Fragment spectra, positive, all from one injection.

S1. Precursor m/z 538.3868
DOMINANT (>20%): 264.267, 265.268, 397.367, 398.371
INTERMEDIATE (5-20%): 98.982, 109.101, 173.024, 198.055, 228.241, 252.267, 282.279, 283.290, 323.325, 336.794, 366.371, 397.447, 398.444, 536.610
LPE 22:0, C27H56NO7P, [M+H]+; lysophosphatidylethanolamine by its class-specific fragments. Branching and the place of the chain on the backbone are not determined. Retention time: 8.9 min.
Peak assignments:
- 397.367 C25H49O3+
- 366.371 C24H48NO+
- 282.279 C18H36NO+
- 264.267 C18H34N+
- 109.101 C8H13+

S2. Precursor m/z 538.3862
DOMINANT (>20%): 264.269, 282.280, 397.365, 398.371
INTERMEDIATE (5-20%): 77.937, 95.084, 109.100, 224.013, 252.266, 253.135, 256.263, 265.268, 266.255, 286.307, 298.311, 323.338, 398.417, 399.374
lysophosphatidylethanolamine; LPE 22:0; C27H56NO7P; [M+H]+. Retention time: 8.8 min.
Peak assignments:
- 397.365 C25H49O3+
- 298.311 C19H40NO+
- 282.280 C18H36NO+
- 264.269 C18H34N+
- 256.263 C16H34NO+
- 109.100 C8H13+

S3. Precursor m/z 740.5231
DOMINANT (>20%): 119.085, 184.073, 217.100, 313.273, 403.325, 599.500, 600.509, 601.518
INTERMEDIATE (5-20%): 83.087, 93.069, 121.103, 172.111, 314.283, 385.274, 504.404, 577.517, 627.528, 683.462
The ion is C41H75NO8P+. Class: Glycerophospholipids. (p = 0.99). Retention time: 9.5 min.
Peak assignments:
- 683.462 C38H68O8P+ (loss of C3H7N)
- 601.518 C39H69O4+
- 600.509 C35H71NO4P+
- 599.500 C39H67O4+
- 577.517 C37H69O4+
- 504.404 C31H54NO4+
- 403.325 C29H41N+•
- 385.274 C25H37O3+
- 314.283 C22H36N+
- 313.273 C19H37O3+
- 217.100 C17H13+
- 184.073 C5H15NO4P+
- 172.111 C12H14N+
- 119.085 C9H11+
- 93.069 C7H9+

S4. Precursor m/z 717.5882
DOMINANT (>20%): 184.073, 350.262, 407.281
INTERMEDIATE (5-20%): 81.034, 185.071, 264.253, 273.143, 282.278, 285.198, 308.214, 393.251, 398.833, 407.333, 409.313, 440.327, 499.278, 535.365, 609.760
[M+H]+ of SM 35:1;O2, C40H81N2O6P (rule-based lipid annotation). Retention time: 8.0 min.
Peak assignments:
- 282.278 C18H36NO+
- 185.071 C11H9N2O+
- 184.073 C5H15NO4P+
- 81.034 C5H5O+

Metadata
Species named by the depositors: Pseudomonas aeruginosa group
Mass spectrometer: maXis
Study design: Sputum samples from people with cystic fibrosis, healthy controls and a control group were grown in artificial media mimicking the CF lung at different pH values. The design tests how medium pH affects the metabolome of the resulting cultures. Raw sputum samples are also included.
Setting: pH 6.5
Material: sputum culture in artificial CF medium
Project: WinCF pH Experiments
Tags: cystic fibrosis
